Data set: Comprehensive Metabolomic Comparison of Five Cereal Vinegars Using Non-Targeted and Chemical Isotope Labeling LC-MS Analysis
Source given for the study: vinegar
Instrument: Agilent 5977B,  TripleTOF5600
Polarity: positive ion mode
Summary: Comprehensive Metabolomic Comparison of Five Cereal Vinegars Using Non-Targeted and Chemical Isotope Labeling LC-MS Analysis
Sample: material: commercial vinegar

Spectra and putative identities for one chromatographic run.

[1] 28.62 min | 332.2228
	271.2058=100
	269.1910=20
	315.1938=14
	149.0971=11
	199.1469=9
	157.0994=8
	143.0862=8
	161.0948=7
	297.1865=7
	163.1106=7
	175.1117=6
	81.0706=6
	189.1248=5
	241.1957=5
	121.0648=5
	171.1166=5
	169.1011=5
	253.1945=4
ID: Composition C20H30NO3+; not identified further. (p = 0.99).
Annotated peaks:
  81.0706 C6H9+
  121.0648 C8H9O+
  143.0862 C11H11+
  149.0971 C10H13O+
  169.1011 C13H13+
  171.1166 C13H15+
  175.1117 C12H15O+
  241.1957 C18H25+ (loss of C2H5NO3)
  253.1945 C19H25+ (loss of CH5NO3)
  269.1910 C19H25O+ (loss of CH5NO2)
  271.2058 C19H27O+ (loss of CH3NO2)
  297.1865 C20H25O2+ (loss of H2O + NH3)

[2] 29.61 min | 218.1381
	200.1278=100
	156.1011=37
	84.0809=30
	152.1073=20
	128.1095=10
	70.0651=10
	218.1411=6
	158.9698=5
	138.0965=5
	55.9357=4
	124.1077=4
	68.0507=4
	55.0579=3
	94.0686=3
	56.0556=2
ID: Composition C10H20NO4+; not identified further. (p = 1.00).
Annotated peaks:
  70.0651 C4H8N+
  84.0809 C5H10N+
  152.1073 C9H14NO+ (loss of CH6O3)
  156.1011 C8H14NO2+ (loss of C2H6O2)
  200.1278 C10H18NO3+ (loss of H2O)
  218.1411 precursor

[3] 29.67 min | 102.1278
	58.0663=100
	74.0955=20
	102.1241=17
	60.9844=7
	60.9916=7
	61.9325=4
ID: C6H16N+; most likely C6H15N as [M+H]+. No structure assigned. Class: Organonitrogen compounds. (p = 0.98).
Annotated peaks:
  58.0663 C3H8N+ (loss of C3H8)
  74.0955 C4H12N+ (loss of C2H4)
Chance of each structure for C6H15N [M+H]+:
  Triethylamine, CCN(CC)CC 30%
  hexylamine, CCCCCCN 17%
  1,3-Dimethylbutylamine, CC(C)CC(C)N 10%
  something else 43%

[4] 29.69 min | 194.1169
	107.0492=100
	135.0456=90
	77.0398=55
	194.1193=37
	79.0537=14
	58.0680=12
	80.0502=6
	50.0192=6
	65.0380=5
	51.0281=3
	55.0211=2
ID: Composition C11H16NO2+; not identified further. (p = 1.00).
Annotated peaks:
  65.0380 C5H5+
  77.0398 C6H5+
  79.0537 C6H7+
  80.0502 C5H6N+
  107.0492 C7H7O+ (loss of C4H9NO)
  194.1193 precursor

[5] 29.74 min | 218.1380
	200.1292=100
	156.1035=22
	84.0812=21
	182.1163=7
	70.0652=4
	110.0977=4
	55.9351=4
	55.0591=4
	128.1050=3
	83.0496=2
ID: Composition C10H20NO4+; not identified further. (p = 1.00).
Annotated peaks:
  70.0652 C4H8N+
  84.0812 C5H10N+
  200.1292 C10H18NO3+ (loss of H2O)

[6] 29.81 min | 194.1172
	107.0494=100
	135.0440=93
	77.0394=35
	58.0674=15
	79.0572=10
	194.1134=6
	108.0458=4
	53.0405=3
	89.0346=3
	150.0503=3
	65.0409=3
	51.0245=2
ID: Composition C11H16NO2+; not identified further. (p = 1.00).
Annotated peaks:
  77.0394 C6H5+
  107.0494 C7H7O+ (loss of C4H9NO)
  135.0440 C8H7O2+ (loss of C3H9N)
Chance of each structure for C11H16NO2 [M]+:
  (4-carboxyphenyl)methyl-trimethylazanium, C[N+](C)(C)Cc1ccc(C(=O)O)cc1 12%
  C[N+](C)(C)CC(=O)c1ccc(O)cc1 (in silico) 5%
  something else 83%

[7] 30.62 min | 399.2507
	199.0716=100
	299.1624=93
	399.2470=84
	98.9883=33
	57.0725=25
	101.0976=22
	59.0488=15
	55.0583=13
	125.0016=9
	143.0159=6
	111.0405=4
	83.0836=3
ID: [M+H]+, C18H39O7P, CCCCOCCOP(=O)(OCCOCCCC)OCCOCCCC, Tri(butoxyethyl)phosphate [level 2] Regioisomers cannot be ruled out by MS2.
Annotated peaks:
  59.0488 C3H7O+
  299.1624 C12H28O6P+
  399.2470 precursor

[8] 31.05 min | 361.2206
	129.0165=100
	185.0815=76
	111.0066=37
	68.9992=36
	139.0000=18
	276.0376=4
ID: [M+H]+, C18H32O7, CCCCOC(=O)CC(O)(CC(=O)OCCCC)C(=O)OCCCC, Tributyl citrate [level 2].
Annotated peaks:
  185.0815 C9H13O4+

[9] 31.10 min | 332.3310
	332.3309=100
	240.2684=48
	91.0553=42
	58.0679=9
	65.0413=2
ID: Benzyl-dimethyl-tetradecylammonium, CCCCCCCCCCCCCC[N+](C)(C)Cc1ccccc1 or a close isomer (C23H42N, [M]+). (p = 0.96).
Annotated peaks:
  91.0553 C7H7+
  240.2684 C16H34N+ (loss of C7H8)
  332.3309 precursor
Chance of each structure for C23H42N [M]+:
  Benzyl-dimethyl-tetradecylammonium, CCCCCCCCCCCCCC[N+](C)(C)Cc1ccccc1 96%
  something else 4%

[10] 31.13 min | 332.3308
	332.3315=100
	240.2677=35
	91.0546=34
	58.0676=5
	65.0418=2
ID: Benzyl-dimethyl-tetradecylammonium, CCCCCCCCCCCCCC[N+](C)(C)Cc1ccccc1 or a close isomer (C23H42N, [M]+). Class: Benzene and substituted derivatives. (p = 0.96).
Annotated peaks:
  91.0546 C7H7+
  240.2677 C16H34N+ (loss of C7H8)
  332.3315 precursor
Chance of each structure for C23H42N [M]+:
  Benzyl-dimethyl-tetradecylammonium, CCCCCCCCCCCCCC[N+](C)(C)Cc1ccccc1 96%
  something else 4%

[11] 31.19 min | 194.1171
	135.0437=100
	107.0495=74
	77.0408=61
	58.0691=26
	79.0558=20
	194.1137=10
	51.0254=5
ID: Composition C11H16NO2+; not identified further. (p = 1.00).
Annotated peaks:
  107.0495 C7H7O+ (loss of C4H9NO)
  135.0437 C8H7O2+ (loss of C3H9N)
Chance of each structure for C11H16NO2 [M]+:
  (4-carboxyphenyl)methyl-trimethylazanium, C[N+](C)(C)Cc1ccc(C(=O)O)cc1 12%
  C[N+](C)(C)CC(=O)c1ccc(O)cc1 (in silico) 5%
  something else 83%

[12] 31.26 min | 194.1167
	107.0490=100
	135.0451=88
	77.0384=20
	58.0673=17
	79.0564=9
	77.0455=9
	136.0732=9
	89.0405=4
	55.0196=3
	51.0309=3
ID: Composition C11H16NO2+; not identified further. (p = 1.00).
Annotated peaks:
  77.0384 C6H5+
  107.0490 C7H7O+ (loss of C4H9NO)
  135.0451 C8H7O2+ (loss of C3H9N)

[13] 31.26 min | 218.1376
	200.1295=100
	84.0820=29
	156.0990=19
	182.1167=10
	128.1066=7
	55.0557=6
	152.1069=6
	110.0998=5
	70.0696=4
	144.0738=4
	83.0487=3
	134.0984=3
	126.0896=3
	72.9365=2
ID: Composition C10H20NO4+; not identified further. (p = 1.00).
Annotated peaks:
  84.0820 C5H10N+
  128.1066 C7H14NO+ (loss of C3H6O3)
  152.1069 C9H14NO+ (loss of CH6O3)
  182.1167 C10H16NO2+ (loss of 2 H2O)
  200.1295 C10H18NO3+ (loss of H2O)

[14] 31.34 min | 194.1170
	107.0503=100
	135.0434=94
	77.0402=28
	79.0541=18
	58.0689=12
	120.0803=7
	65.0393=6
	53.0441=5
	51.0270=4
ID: Composition C11H16NO2+; not identified further. (p = 1.00).
Annotated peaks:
  65.0393 C5H5+
  79.0541 C6H7+
  107.0503 C7H7O+ (loss of C4H9NO)
  120.0803 C8H10N+ (loss of C3H6O2)
  135.0434 C8H7O2+ (loss of C3H9N)

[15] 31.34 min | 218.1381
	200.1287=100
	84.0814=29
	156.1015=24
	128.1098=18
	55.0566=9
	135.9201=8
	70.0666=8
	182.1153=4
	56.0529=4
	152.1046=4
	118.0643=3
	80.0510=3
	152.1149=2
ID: Composition C10H20NO4+; not identified further. (p = 1.00).
Annotated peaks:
  84.0814 C5H10N+
  156.1015 C8H14NO2+ (loss of C2H6O2)
  200.1287 C10H18NO3+ (loss of H2O)

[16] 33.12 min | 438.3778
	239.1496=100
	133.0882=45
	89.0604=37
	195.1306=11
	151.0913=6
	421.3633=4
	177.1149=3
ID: Composition C23H52NO6+; not identified further. (p = 0.97).
Annotated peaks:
  239.1496 C10H23O6+

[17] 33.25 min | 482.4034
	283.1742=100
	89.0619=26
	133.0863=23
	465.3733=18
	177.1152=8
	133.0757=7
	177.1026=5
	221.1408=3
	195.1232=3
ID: C25H56NO7+; most likely C25H52O7 as [M+NH4]+. No structure assigned. Class: Organooxygen compounds. (p = 0.94).
Annotated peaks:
  283.1742 C12H27O7+
Chance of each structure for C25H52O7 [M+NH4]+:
  CCCCCCCCCCCCCOCCOCCOCCOCCOCCOCCO 22%
  CCCCCCCCCCCC(C)OCCOCCOCCOCCOCCOCCO (in silico) 10%
  something else 68%

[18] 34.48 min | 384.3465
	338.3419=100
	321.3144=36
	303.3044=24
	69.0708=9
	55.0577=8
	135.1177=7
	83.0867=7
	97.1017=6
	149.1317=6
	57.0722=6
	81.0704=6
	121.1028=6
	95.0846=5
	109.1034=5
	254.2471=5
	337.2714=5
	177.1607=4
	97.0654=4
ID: C23H46NO3+; most likely C23H45NO3 as [M+H]+. No structure assigned. Class: Fatty Acyls. (p = 0.94).
Annotated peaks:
  69.0708 C5H9+
  81.0704 C6H9+
  83.0867 C6H11+
  95.0846 C7H11+
  97.1017 C7H13+
  135.1177 C10H15+
  149.1317 C11H17+
  254.2471 C16H32NO+
  303.3044 C22H39+ (loss of CH7NO3)
  321.3144 C22H41O+ (loss of CH5NO2)
  338.3419 C22H44NO+ (loss of CH2O2)

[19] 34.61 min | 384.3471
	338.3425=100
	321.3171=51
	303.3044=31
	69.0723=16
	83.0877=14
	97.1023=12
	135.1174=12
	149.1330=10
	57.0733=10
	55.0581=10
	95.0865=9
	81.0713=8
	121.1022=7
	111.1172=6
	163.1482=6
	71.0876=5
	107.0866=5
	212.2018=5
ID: C23H46NO3+; most likely C23H45NO3 as [M+H]+. No structure assigned. (p = 0.94).
Annotated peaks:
  95.0865 C7H11+
  97.1023 C7H13+
  107.0866 C8H11+
  111.1172 C8H15+
  121.1022 C9H13+
  135.1174 C10H15+
  149.1330 C11H17+
  163.1482 C12H19+
  212.2018 C13H26NO+
  303.3044 C22H39+ (loss of CH7NO3)
  321.3171 C22H41O+ (loss of CH5NO2)
  338.3425 C22H44NO+ (loss of CH2O2)

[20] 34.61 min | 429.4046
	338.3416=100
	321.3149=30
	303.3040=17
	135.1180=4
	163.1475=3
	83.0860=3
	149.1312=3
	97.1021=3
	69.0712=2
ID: Composition C25H53N2O3+; not identified further. (p = 0.97).
Annotated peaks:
  303.3040 C22H39+
  321.3149 C22H41O+
  338.3416 C22H44NO+ (loss of C3H9NO2)

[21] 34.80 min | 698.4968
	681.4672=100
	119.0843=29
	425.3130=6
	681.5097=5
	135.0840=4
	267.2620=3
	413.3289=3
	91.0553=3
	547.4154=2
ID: Ion C40H69NNaO7+; neutral C40H69NO7, RDBE 7; structure open.
Annotated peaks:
  681.4672 C40H66NaO7+ (loss of NH3)

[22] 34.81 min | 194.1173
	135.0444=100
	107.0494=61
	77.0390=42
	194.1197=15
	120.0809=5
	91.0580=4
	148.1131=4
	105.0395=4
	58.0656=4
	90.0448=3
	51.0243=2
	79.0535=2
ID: Composition C11H16NO2+; not identified further. (p = 1.00).
Annotated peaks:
  77.0390 C6H5+
  107.0494 C7H7O+ (loss of C4H9NO)
  120.0809 C8H10N+ (loss of C3H6O2)
  135.0444 C8H7O2+ (loss of C3H9N)
  148.1131 C10H14N+ (loss of CH2O2)
  194.1197 precursor
Chance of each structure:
  (4-carboxyphenyl)methyl-trimethylazanium, C[N+](C)(C)Cc1ccc(C(=O)O)cc1 as [M]+ 14%
  2-phenyl-2-(trimethylazaniumyl)acetate, C[N+](C)(C)C(C(=O)[O-])c1ccccc1 as [M+H]+ 3%
  C[N+](C)(C)CC(=O)c1ccc(O)cc1 as [M]+ (in silico) 3%
  something else 80%

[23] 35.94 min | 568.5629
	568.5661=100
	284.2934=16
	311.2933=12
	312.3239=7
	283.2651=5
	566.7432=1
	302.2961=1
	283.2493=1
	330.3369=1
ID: Composition C36H74NO3+; not identified further. Class: Fatty Acyls. (p = 0.99).
Annotated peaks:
  283.2651 C18H35O2+
  284.2934 C18H38NO+
  311.2933 C20H39O2+
  568.5661 precursor

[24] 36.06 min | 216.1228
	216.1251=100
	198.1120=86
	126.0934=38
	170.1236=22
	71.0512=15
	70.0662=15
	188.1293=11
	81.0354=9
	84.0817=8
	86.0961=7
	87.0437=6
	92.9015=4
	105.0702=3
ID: Composition C10H18NO4+; not identified further. (p = 1.00).
Annotated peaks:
  70.0662 C4H8N+
  84.0817 C5H10N+
  86.0961 C5H12N+
  87.0437 C4H7O2+
  105.0702 C8H9+
  188.1293 C9H18NO3+ (loss of CO)
  198.1120 C10H16NO3+ (loss of H2O)
  216.1251 precursor

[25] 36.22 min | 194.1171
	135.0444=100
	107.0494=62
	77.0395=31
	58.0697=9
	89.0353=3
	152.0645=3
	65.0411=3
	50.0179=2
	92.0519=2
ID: Composition C11H16NO2+; not identified further. (p = 1.00).
Annotated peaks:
  77.0395 C6H5+
  107.0494 C7H7O+ (loss of C4H9NO)
  135.0444 C8H7O2+ (loss of C3H9N)

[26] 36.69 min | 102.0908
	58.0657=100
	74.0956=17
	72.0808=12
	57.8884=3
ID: Composition C5H12NO+; not identified further. (p = 1.00).
Annotated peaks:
  58.0657 C3H8N+ (loss of C2H4O)
  72.0808 C4H10N+ (loss of CH2O)
  74.0956 C4H12N+ (loss of CO)

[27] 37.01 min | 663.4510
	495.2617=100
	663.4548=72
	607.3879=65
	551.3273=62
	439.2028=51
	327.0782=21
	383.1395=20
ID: C42H63O4P, seen as [M+H]+. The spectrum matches Tris(2,4-di-tert-butylphenyl)phosphate, CC(C)(C)c1ccc(OP(=O)(Oc2ccc(C(C)(C)C)cc2C(C)(C)C)Oc2ccc(C(C)(C)C)cc2C(C)(C)C)c(C(C)(C)C)c1 (MSI level 2). Isomers are not excluded.
Annotated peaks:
  383.1395 C22H24O4P+
  439.2028 C26H32O4P+
  551.3273 C34H48O4P+
  607.3879 C38H56O4P+ (loss of C4H8)
  663.4548 precursor

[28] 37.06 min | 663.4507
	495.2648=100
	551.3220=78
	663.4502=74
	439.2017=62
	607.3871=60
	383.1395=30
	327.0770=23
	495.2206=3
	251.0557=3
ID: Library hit: Tris(2,4-di-tert-butylphenyl)phosphate; C42H63O4P; [M+H]+; CC(C)(C)c1ccc(OP(=O)(Oc2ccc(C(C)(C)C)cc2C(C)(C)C)Oc2ccc(C(C)(C)C)cc2C(C)(C)C)c(C(C)(C)C)c1.
Annotated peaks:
  383.1395 C22H24O4P+
  439.2017 C26H32O4P+
  495.2648 C30H40O4P+
  663.4502 precursor

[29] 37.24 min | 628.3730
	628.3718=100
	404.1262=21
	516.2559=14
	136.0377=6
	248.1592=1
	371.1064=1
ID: [M+H]+ of C38H49N3O5: Bemotrizinol, CCCCC(CC)COc1ccc(-c2nc(-c3ccc(OC)cc3)nc(-c3ccc(OCC(CC)CCCC)cc3O)n2)c(O)c1. Class: Phenol ethers. (p = 0.94).
Annotated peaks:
  248.1592 C10H22N3O4+
  404.1262 C22H18N3O5+
  628.3718 precursor
Chance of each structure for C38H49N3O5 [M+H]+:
  Bemotrizinol, CCCCC(CC)COc1ccc(-c2nc(-c3ccc(OC)cc3)nc(-c3ccc(OCC(CC)CCCC)cc3O)n2)c(O)c1 94%
  something else 6%
